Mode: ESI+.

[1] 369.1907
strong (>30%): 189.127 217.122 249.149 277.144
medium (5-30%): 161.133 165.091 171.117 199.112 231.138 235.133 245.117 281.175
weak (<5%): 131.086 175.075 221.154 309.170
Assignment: Ion formula C19H29O7+; adduct and structure open. Elutes at 10.0 min.
Assigned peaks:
  131.086 = C10H11+
  161.133 = C12H17+
  165.091 = C10H13O2+
  171.117 = C13H15+
  175.075 = C11H11O2+
  189.127 = C13H17O+
  199.112 = C14H15O+
  217.122 = C14H17O2+
  221.154 = C14H21O2+
  231.138 = C15H19O2+
  235.133 = C14H19O3+
  249.149 = C15H21O3+
  277.144 = C16H21O4+
  281.175 = C16H25O4+
  309.170 = C17H25O5+

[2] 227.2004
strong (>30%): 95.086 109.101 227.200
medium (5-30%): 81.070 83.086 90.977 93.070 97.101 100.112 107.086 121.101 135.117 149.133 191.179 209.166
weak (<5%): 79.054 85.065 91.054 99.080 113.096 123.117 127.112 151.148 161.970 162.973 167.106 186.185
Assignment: Likely formula C14H26O2 ([M+H]+, ion C14H27O2+). Elutes at 10.0 min.
Assigned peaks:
  79.054 = C6H7+
  81.070 = C6H9+
  83.086 = C6H11+
  85.065 = C5H9O+
  91.054 = C7H7+
  93.070 = C7H9+
  95.086 = C7H11+
  97.101 = C7H13+
  99.080 = C6H11O+
  107.086 = C8H11+
  109.101 = C8H13+
  113.096 = C7H13O+
  121.101 = C9H13+
  123.117 = C9H15+
  127.112 = C8H15O+
  149.133 = C11H17+
  151.148 = C11H19+
  191.179 = C14H23+
  227.200 = C14H27O2+ precursor

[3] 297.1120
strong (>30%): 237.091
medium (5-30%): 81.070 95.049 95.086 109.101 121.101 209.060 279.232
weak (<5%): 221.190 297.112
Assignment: Ion formula C18H17O4+; adduct and structure open. Elutes at 10.0 min.
Assigned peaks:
  81.070 = C6H9+
  95.049 = C6H7O+
  95.086 = C7H11+
  209.060 = C14H9O2+
  237.091 = C16H13O2+
  297.112 = C18H17O4+ precursor

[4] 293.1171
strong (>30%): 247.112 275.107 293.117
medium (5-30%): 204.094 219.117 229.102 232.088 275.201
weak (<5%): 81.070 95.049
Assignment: Likely formula C19H16O3 ([M+H]+, ion C19H17O3+). Elutes at 10.1 min.
Assigned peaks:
  81.070 = C6H9+
  95.049 = C6H7O+
  204.094 = C16H12+•
  219.117 = C17H15+
  229.102 = C18H13+
  232.088 = C17H12O+•
  247.112 = C18H15O+
  275.107 = C19H15O2+
  293.117 = C19H17O3+ precursor

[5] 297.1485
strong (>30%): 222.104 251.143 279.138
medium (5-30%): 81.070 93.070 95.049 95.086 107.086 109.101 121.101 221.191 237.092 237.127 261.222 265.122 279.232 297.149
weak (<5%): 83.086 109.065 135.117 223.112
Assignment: Ion formula C19H21O3+; adduct and structure open. Elutes at 10.1 min.
Assigned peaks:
  81.070 = C6H9+
  83.086 = C6H11+
  93.070 = C7H9+
  95.049 = C6H7O+
  95.086 = C7H11+
  107.086 = C8H11+
  109.065 = C7H9O+
  109.101 = C8H13+
  121.101 = C9H13+
  135.117 = C10H15+
  222.104 = C16H14O+•
  223.112 = C16H15O+
  237.092 = C16H13O2+
  237.127 = C17H17O+
  251.143 = C18H19O+
  265.122 = C18H17O2+
  279.138 = C19H19O2+
  297.149 = C19H21O3+ precursor

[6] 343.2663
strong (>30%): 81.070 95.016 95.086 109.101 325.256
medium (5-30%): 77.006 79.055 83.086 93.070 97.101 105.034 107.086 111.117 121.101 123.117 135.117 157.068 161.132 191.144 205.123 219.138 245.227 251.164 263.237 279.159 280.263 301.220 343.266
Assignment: Best ion formula, uncertain: C20H39O2S+. Elutes at 10.2 min.
Assigned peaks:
  77.006 = C2H5OS+
  79.055 = C6H7+
  81.070 = C6H9+
  83.086 = C6H11+
  93.070 = C7H9+
  95.016 = C2H7O2S+
  95.086 = C7H11+
  97.101 = C7H13+
  107.086 = C8H11+
  109.101 = C8H13+
  111.117 = C8H15+
  121.101 = C9H13+
  123.117 = C9H15+
  135.117 = C10H15+
  157.068 = C8H13OS+
  161.132 = C12H17+
  245.227 = C18H29+
  263.237 = C18H31O+
  301.220 = C17H33O2S+
  325.256 = C20H37OS+
  343.266 = C20H39O2S+ precursor

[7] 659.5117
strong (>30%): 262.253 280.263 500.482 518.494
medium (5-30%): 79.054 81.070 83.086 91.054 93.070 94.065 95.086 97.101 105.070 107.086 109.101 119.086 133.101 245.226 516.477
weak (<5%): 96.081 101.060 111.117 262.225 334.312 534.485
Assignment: Likely formula C36H71N2O6P ([M+H]+, ion C36H72N2O6P+). Likely class: Organic phosphoric acids and derivatives. Elutes at 10.3 min.
Assigned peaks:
  79.054 = C6H7+
  81.070 = C6H9+
  83.086 = C6H11+
  91.054 = C7H7+
  93.070 = C7H9+
  94.065 = C6H8N+
  95.086 = C7H11+
  96.081 = C6H10N+
  97.101 = C7H13+
  101.060 = C5H9O2+
  105.070 = C8H9+
  107.086 = C8H11+
  109.101 = C8H13+
  111.117 = C8H15+
  119.086 = C9H11+
  133.101 = C10H13+
  245.226 = C18H29+
  262.253 = C18H32N+
  280.263 = C18H34NO+
  334.312 = C22H40NO+
  500.482 = C34H62NO+
  516.477 = C34H62NO2+
  518.494 = C34H64NO2+

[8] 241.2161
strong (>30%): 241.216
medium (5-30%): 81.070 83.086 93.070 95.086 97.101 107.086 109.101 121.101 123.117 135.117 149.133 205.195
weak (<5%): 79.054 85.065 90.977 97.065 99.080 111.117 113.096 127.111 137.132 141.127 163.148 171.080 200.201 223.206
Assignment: Ion formula C15H29O2+; adduct and structure open. Elutes at 10.4 min.
Assigned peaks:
  79.054 = C6H7+
  81.070 = C6H9+
  83.086 = C6H11+
  85.065 = C5H9O+
  93.070 = C7H9+
  95.086 = C7H11+
  97.065 = C6H9O+
  97.101 = C7H13+
  99.080 = C6H11O+
  107.086 = C8H11+
  109.101 = C8H13+
  111.117 = C8H15+
  113.096 = C7H13O+
  121.101 = C9H13+
  123.117 = C9H15+
  127.111 = C8H15O+
  137.132 = C10H17+
  141.127 = C9H17O+
  163.148 = C12H19+
  205.195 = C15H25+
  223.206 = C15H27O+
  241.216 = C15H29O2+ precursor

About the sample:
Source given for the study: environmental samples
Mass spectrometer: Q Exactive
Study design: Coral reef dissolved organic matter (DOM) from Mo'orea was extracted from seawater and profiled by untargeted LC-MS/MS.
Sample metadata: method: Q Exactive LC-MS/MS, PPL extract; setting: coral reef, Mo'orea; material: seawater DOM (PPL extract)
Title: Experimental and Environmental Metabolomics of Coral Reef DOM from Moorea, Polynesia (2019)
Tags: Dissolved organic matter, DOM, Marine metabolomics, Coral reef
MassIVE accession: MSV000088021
